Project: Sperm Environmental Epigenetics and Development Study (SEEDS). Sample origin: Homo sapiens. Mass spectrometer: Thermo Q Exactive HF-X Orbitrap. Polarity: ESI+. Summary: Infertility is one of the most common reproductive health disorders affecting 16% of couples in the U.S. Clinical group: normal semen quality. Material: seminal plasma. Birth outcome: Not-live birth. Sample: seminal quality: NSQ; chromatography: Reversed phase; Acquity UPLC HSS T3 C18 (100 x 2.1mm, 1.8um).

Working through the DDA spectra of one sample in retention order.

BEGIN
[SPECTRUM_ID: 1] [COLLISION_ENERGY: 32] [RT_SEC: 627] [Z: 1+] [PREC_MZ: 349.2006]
(81.0699, 266) C6H9+
(85.0649, 207) C5H9O+
(95.0851, 168) C7H11+
(105.0704, 147) C8H9+
(129.0709, 173) C10H9+
(133.1012, 194) C10H13+
(145.1022, 177) C11H13+
(159.1165, 137) C12H15+
(161.0975, 177)
(173.0959, 153) C12H13O+
(175.1101, 153)
(187.1101, 209)
(250.2421, 155)
(259.1706, 196)
(261.1857, 192) C17H25O2+
(277.1568, 161)
(295.1711, 392)
(299.1989, 239)
(313.1801, 1000) C20H25O3+
(317.2078, 290)
(331.1911, 724) C20H27O4+
(335.1039, 220)
END
Composition C20H29O5+; not identified further.

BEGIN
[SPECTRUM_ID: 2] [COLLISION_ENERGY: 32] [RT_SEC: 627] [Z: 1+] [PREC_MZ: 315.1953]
(81.0697, 84) C6H9+
(93.0694, 75) C7H9+
(99.0805, 83) C6H11O+
(117.0698, 75) C9H9+
(131.0857, 94) C10H11+
(143.0860, 74) C11H11+
(145.1010, 78) C11H13+
(157.1016, 106) C12H13+
(159.0807, 148) C11H11O+
(169.1014, 81) C13H13+
(171.1165, 77) C13H15+
(173.0967, 81) C12H13O+
(185.0959, 85) C13H13O+
(187.1116, 72) C13H15O+
(195.1173, 69) C15H15+
(199.1115, 81) C14H15O+
(201.1281, 67) C14H17O+
(213.1281, 113) C15H17O+
(231.1388, 66) C15H19O2+
(279.1758, 154)
(297.1854, 434) C20H25O2+
(315.1951, 1000) C20H27O3+ precursor
END
Composition C20H27O3+; not identified further.

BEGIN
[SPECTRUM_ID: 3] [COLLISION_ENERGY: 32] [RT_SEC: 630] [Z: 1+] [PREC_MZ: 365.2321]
(81.0701, 283) C6H9+
(85.0287, 152) C4H5O2+
(95.0860, 167) C7H11+
(99.0806, 258) C6H11O+
(105.0701, 214) C8H9+
(111.0807, 149) C7H11O+
(119.0862, 155) C9H11+
(129.0706, 165) C10H9+
(145.1010, 227) C11H13+
(171.1162, 208) C13H15+
(173.0947, 208)
(199.1116, 152) C14H15O+
(203.1068, 205) C13H15O2+
(218.8688, 327)
(261.1813, 333)
(273.1837, 145)
(279.1761, 339)
(287.2057, 146)
(297.1872, 774)
(315.1950, 1000) C20H27O3+
(333.2055, 467) C20H29O4+
(336.9308, 466)
END
Composition C21H33O5+; not identified further.

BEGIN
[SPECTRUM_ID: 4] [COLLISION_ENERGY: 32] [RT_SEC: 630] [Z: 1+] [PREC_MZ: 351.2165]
(81.0698, 354) C6H9+
(93.0702, 161) C7H9+
(95.0854, 142) C7H11+
(99.0802, 350) C6H11O+
(119.0853, 116) C9H11+
(121.0647, 115) C8H9O+
(133.0646, 118) C9H9O+
(145.1008, 183) C11H13+
(157.1016, 115) C12H13+
(159.0812, 99) C11H11O+
(171.1171, 130) C13H15+
(185.0978, 169)
(199.1118, 232)
(201.1274, 113) C14H17O+
(213.1262, 126)
(217.1214, 305)
(231.1372, 109) C15H19O2+
(263.2004, 127) C17H27O2+
(279.1746, 210) C20H23O+
(297.1853, 583) C20H25O2+
(315.1960, 1000) C20H27O3+
(333.2065, 785) C20H29O4+
END
Composition C20H31O5+; not identified further.

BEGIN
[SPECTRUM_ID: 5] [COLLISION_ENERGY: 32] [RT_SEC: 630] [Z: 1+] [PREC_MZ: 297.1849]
(81.0697, 38) C6H9+
(93.0697, 39) C7H9+
(143.0860, 45) C11H11+
(145.1004, 37) C11H13+
(155.0851, 53) C12H11+
(157.1011, 45) C12H13+
(169.1002, 58)
(171.1171, 44) C13H15+
(181.1015, 55) C14H13+
(183.1169, 50) C14H15+
(185.0962, 66) C13H13O+
(195.1177, 70) C15H15+
(199.1126, 68) C14H15O+
(201.1300, 45)
(213.1275, 107) C15H17O+
(237.1649, 36) C18H21+
(261.1652, 56)
(265.0211, 42)
(279.1740, 200) C20H23O+
(281.0505, 76)
(283.0299, 132)
(297.1848, 1000) C20H25O2+ precursor
END
Composition C20H25O2+; not identified further.

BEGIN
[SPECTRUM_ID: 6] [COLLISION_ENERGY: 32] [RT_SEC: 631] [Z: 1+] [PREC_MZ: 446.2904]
(120.0801, 17) C8H10N+
(147.1041, 7) C10H13N+•
(162.1296, 6)
(188.1432, 11) C13H18N+
(204.1395, 22)
(217.1463, 71) C14H19NO+•
(218.1500, 8)
(221.1421, 18) C13H19NO2+•
(232.1351, 14)
(234.1500, 61) C14H20NO2+
(246.1494, 24) C15H20NO2+
(247.1552, 10)
(260.1664, 20)
(263.1546, 31)
(274.2200, 36)
(319.2169, 29)
(320.2221, 14)
(331.2191, 8)
(341.7648, 6)
(400.2839, 43) C25H38NO3+
(428.2654, 11)
(446.2912, 1000) C26H40NO5+ precursor
END
Composition C26H40NO5+; not identified further.

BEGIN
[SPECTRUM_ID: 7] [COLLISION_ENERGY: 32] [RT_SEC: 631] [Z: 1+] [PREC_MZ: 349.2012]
(69.0690, 189) C5H9+
(72.9496, 199)
(81.0700, 215) C6H9+
(91.0543, 217) C7H7+
(95.0865, 234) C7H11+
(99.0804, 182) C6H11O+
(145.1007, 211) C11H13+
(157.1012, 227) C12H13+
(161.0963, 190) C11H13O+
(173.0953, 259) C12H13O+
(183.1151, 208)
(185.0973, 249)
(261.1873, 290)
(285.1828, 229)
(295.1691, 325) C20H23O2+
(313.1810, 1000) C20H25O3+
(331.1931, 877)
(335.1037, 188)
END
Composition C20H29O5+; not identified further.
Possible structures for C20H28O5 [M+H]+ (probability): Megathyrin A, C=C1C(=O)C23C(O)C1CCC2C12COC3(O)CC1C(C)(C)CCC2O 11%; Euphoractine S from S.guyanensis, CC1C(=O)C2=C(C(=O)C3(C)C(O)C4C(CCC3(C)C2O)C4(C)C)C1O 7%; none of these 82%

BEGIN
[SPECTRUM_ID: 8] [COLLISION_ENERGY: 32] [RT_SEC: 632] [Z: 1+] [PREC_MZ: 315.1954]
(69.0701, 66) C5H9+
(81.0700, 62) C6H9+
(143.0856, 53) C11H11+
(157.1013, 62) C12H13+
(159.0807, 60) C11H11O+
(159.1165, 48) C12H15+
(167.0849, 48) C13H11+
(171.1168, 68) C13H15+
(173.0965, 47) C12H13O+
(181.1011, 65) C14H13+
(183.1161, 50) C14H15+
(185.0968, 146) C13H13O+
(195.1172, 49) C15H15+
(199.1121, 74) C14H15O+
(201.1272, 111) C14H17O+
(203.1062, 47) C13H15O2+
(213.1278, 129) C15H17O+
(217.1217, 96) C14H17O2+
(231.1383, 152) C15H19O2+
(279.1745, 120) C20H23O+
(297.1848, 340) C20H25O2+
(315.1947, 1000) C20H27O3+ precursor
END
Composition C20H27O3+; not identified further.

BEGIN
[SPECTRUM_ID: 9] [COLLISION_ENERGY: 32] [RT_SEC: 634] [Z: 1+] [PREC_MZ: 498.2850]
(69.0699, 17) C5H9+
(99.0804, 15) C6H11O+
(108.0808, 95) C7H10N+
(118.0651, 31) C8H8N+
(120.0800, 18) C8H10N+
(121.0654, 24) C8H9O+
(132.0814, 25) C9H10N+
(147.0436, 15) C9H7O2+
(164.0707, 33) C9H10NO2+
(208.1682, 16)
(226.1218, 28)
(233.1397, 15)
(234.1489, 22) C14H20NO2+
(256.1329, 30) C16H18NO2+
(271.1192, 26)
(272.1257, 21) C13H20O6+•
(352.1922, 40) C22H26NO3+
(398.1967, 198) C23H28NO5+
(452.2786, 25) C28H38NO4+
(466.3139, 22)
(480.2753, 49) C29H38NO5+
(498.2859, 1000) C29H40NO6+ precursor
END
Composition C29H40NO6+; not identified further. Likely class: Carboxylic acids and derivatives.

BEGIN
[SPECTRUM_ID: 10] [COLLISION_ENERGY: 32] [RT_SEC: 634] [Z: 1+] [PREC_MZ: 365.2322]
(81.0700, 236) C6H9+
(85.0650, 205) C5H9O+
(93.0703, 210) C7H9+
(95.0857, 335) C7H11+
(131.0861, 212) C10H11+
(143.0858, 206) C11H11+
(145.1018, 229) C11H13+
(161.0962, 168) C11H13O+
(173.0972, 178) C12H13O+
(185.0964, 175) C13H13O+
(189.0919, 446) C12H13O2+
(199.1125, 167) C14H15O+
(201.1254, 230)
(203.1072, 182) C13H15O2+
(207.1012, 220) C12H15O3+
(213.1280, 270)
(231.1377, 196) C15H19O2+
(279.1743, 341) C20H23O+
(297.1851, 980) C20H25O2+
(315.1952, 1000) C20H27O3+
(333.2065, 279) C20H29O4+
(347.2212, 260) C21H31O4+
END
Composition C21H33O5+; not identified further.

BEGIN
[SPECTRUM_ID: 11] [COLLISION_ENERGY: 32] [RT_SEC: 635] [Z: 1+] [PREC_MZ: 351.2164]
(69.0703, 96) C5H9+
(81.0697, 136) C6H9+
(99.0809, 82) C6H11O+
(105.0699, 76) C8H9+
(131.0861, 88) C10H11+
(143.0857, 102) C11H11+
(145.1018, 88) C11H13+
(157.1022, 84) C12H13+
(185.0963, 147) C13H13O+
(199.1130, 98)
(201.1263, 109)
(202.8730, 64)
(213.1285, 92)
(217.1214, 164)
(218.8698, 79)
(231.1386, 116) C15H19O2+
(279.1755, 145) C20H23O+
(287.2012, 73) C19H27O2+
(297.1853, 362) C20H25O2+
(315.1949, 1000) C20H27O3+
(333.2059, 829) C20H29O4+
(351.2133, 384) C20H31O5+ precursor
END
C20H31O5+; most likely C20H30O5 as [M+H]+. No structure assigned.

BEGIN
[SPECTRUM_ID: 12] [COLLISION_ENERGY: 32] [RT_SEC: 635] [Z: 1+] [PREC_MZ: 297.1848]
(81.0700, 47) C6H9+
(93.0699, 44) C7H9+
(105.0699, 42) C8H9+
(129.0703, 52) C10H9+
(131.0853, 47) C10H11+
(143.0857, 57) C11H11+
(145.1019, 46) C11H13+
(155.0859, 51) C12H11+
(157.1009, 44) C12H13+
(169.1010, 68) C13H13+
(171.0805, 44) C12H11O+
(171.1171, 44) C13H15+
(181.1012, 49) C14H13+
(183.1158, 52)
(185.0960, 77) C13H13O+
(195.1167, 68) C15H15+
(199.1121, 68) C14H15O+
(201.1278, 63) C14H17O+
(213.1273, 149) C15H17O+
(261.1640, 58) C20H21+
(279.1740, 204) C20H23O+
(297.1849, 1000) C20H25O2+ precursor
END
Composition C20H25O2+; not identified further.

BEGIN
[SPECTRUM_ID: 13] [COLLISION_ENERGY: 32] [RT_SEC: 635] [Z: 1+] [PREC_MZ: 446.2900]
(120.0808, 21) C8H10N+
(132.0807, 9) C9H10N+
(188.1427, 12) C13H18N+
(204.1399, 20)
(205.1473, 8)
(217.1463, 67) C14H19NO+•
(221.1434, 23)
(232.1338, 16) C14H18NO2+
(233.1431, 9)
(234.1484, 54) C14H20NO2+
(246.1490, 22) C15H20NO2+
(247.1575, 10) C15H21NO2+•
(248.1643, 10) C15H22NO2+
(260.1628, 21)
(261.1738, 11)
(263.1500, 32)
(274.2174, 39) C18H28NO+
(319.2136, 33) C19H29NO3+•
(320.2253, 15)
(400.2863, 42) C25H38NO3+
(428.2771, 13)
(446.2922, 1000) C26H40NO5+ precursor
END
Composition C26H40NO5+; not identified further.

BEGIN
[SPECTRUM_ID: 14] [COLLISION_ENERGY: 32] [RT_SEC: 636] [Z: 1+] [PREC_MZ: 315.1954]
(69.0698, 65) C5H9+
(81.0699, 72) C6H9+
(131.0855, 56) C10H11+
(133.0642, 55) C9H9O+
(143.0858, 61) C11H11+
(145.1009, 58) C11H13+
(157.1016, 67) C12H13+
(159.0825, 63)
(169.1022, 53) C13H13+
(171.1167, 58) C13H15+
(181.1006, 60) C14H13+
(185.0963, 129) C13H13O+
(195.1164, 56) C15H15+
(199.1123, 81) C14H15O+
(201.1280, 98) C14H17O+
(203.1074, 59) C13H15O2+
(213.1272, 130) C15H17O+
(217.1221, 69) C14H17O2+
(231.1379, 130) C15H19O2+
(279.1747, 142) C20H23O+
(297.1849, 419) C20H25O2+
(315.1951, 1000) C20H27O3+ precursor
END
Composition C20H27O3+; not identified further. Possibly an in-source product of 10.

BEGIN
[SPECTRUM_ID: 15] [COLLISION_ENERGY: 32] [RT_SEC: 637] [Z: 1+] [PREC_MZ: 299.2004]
(81.0700, 72) C6H9+
(93.0700, 77) C7H9+
(95.0856, 61) C7H11+
(105.0697, 60) C8H9+
(117.0699, 71) C9H9+
(119.0857, 47) C9H11+
(131.0856, 79) C10H11+
(143.0856, 53) C11H11+
(145.1012, 70) C11H13+
(147.1168, 55) C11H15+
(155.0856, 46) C12H11+
(157.1012, 103) C12H13+
(159.0811, 54) C11H11O+
(159.1168, 221) C12H15+
(171.1168, 54) C13H15+
(183.1169, 75) C14H15+
(187.1122, 72) C13H15O+
(197.1315, 52)
(201.1274, 241) C14H17O+
(271.2060, 88) C19H27O+
(281.1898, 187) C20H25O+
(299.2005, 1000) C20H27O2+ precursor
END
Composition C20H27O2+; not identified further.

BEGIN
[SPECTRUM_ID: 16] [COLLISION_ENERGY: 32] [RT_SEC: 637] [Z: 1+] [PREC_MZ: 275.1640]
(91.0543, 67) C7H7+
(105.0701, 135) C8H9+
(117.0700, 198) C9H9+
(119.0856, 368) C9H11+
(131.0858, 169) C10H11+
(133.1015, 135) C10H13+
(145.1012, 102) C11H13+
(147.0807, 112) C10H11O+
(155.0856, 64) C12H11+
(159.0809, 366) C11H11O+
(161.0962, 119) C11H13O+
(173.0964, 124) C12H13O+
(173.1330, 73) C13H17+
(187.1483, 84) C14H19+
(197.1325, 167) C15H17+
(201.1280, 158) C14H17O+
(211.1490, 77) C16H19+
(215.1431, 100) C15H19O+
(229.1584, 144) C16H21O+
(233.1535, 126)
(239.1419, 163)
(257.1531, 1000) C17H21O2+
END
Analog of parthenolide (C=C1C(=O)OC2C1CCC(C)=CCCC1(C)OC21); mass difference +26.0157, +C2H2. Likely C17H22O3, observed as [M+H]+. Likely change: C2H2 more (two carbons and a double bond). The scaffold is a hypothesis.

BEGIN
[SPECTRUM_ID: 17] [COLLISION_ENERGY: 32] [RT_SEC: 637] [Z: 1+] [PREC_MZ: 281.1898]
(67.0544, 33) C5H7+
(81.0700, 46) C6H9+
(95.0855, 52) C7H11+
(105.0705, 34) C8H9+
(131.0858, 36) C10H11+
(145.1014, 33) C11H13+
(155.0858, 39) C12H11+
(157.1013, 63) C12H13+
(159.1168, 88) C12H15+
(169.1014, 60) C13H13+
(171.1169, 36) C13H15+
(183.1172, 76) C14H15+
(187.1118, 88) C13H15O+
(197.1326, 43) C15H17+
(199.1119, 51) C14H15O+
(201.1275, 111) C14H17O+
(207.1173, 33) C16H15+
(213.1275, 44) C15H17O+
(225.1268, 37) C16H17O+
(239.1847, 57)
(263.1791, 83) C20H23+
(281.1902, 1000) C20H25O+ precursor
END
Composition C20H25O+; not identified further. Co-elutes with 15, which gives this ion as a fragment: possibly formed in the source.

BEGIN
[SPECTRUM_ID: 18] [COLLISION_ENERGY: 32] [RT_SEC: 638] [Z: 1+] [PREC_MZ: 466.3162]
(84.0812, 12) C5H10N+
(86.0971, 12) C5H12N+
(105.0710, 10) C8H9+
(106.0656, 10) C7H8N+
(114.0669, 14)
(120.0812, 10) C8H10N+
(159.1175, 10) C12H15+
(201.1271, 11) C14H17O+
(235.1530, 10)
(236.1656, 18) C14H22NO2+
(290.2119, 37) C18H28NO2+
(336.2209, 11)
(350.2314, 12)
(366.1960, 32)
(389.1444, 11)
(402.3016, 31) C25H40NO3+
(420.3112, 67) C25H42NO4+
(434.2930, 28)
(447.8020, 13)
(448.3044, 52)
(456.8044, 11)
(466.3142, 1000) C26H44NO6+ precursor
END
Composition C26H44NO6+; not identified further.

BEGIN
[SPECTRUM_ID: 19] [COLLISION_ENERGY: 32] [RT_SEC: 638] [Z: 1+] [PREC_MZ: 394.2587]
(71.0856, 12) C5H11+
(99.0810, 14) C6H11O+
(105.0701, 6) C8H9+
(145.1024, 6)
(159.1167, 17) C12H15+
(166.0869, 7) C9H12NO2+
(187.1129, 7) C13H15O+
(205.1228, 13) C13H17O2+
(216.1389, 6) C14H18NO+
(234.1482, 38) C14H20NO2+
(248.1643, 17) C15H22NO2+
(276.1585, 8)
(280.1548, 18) C15H22NO4+
(294.1698, 41) C16H24NO4+
(301.2159, 8) C20H29O2+
(319.2250, 10)
(330.2445, 24)
(348.2533, 77) C21H34NO3+
(376.2547, 55)
(377.1665, 8)
(392.1266, 7)
(394.2589, 1000) C22H36NO5+ precursor
END
Composition C22H36NO5+; not identified further.

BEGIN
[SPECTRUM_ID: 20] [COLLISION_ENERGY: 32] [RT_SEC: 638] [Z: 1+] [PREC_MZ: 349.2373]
(69.0701, 80) C5H9+
(81.0701, 62) C6H9+
(93.0702, 88) C7H9+
(119.0851, 59) C9H11+
(131.0856, 84) C10H11+
(145.1018, 87) C11H13+
(157.1014, 68) C12H13+
(159.1167, 333) C12H15+
(161.0970, 65) C11H13O+
(169.1011, 90) C13H13+
(171.1166, 63) C13H15+
(173.1337, 63)
(183.1176, 63) C14H15+
(185.1342, 55)
(187.1120, 109) C13H15O+
(201.1271, 164) C14H17O+
(205.1223, 164) C13H17O2+
(271.2068, 126) C19H27O+
(281.1905, 158) C20H25O+
(289.2176, 99)
(299.2007, 823) C20H27O2+
(317.2111, 1000) C20H29O3+
END
Composition C21H33O4+; not identified further.
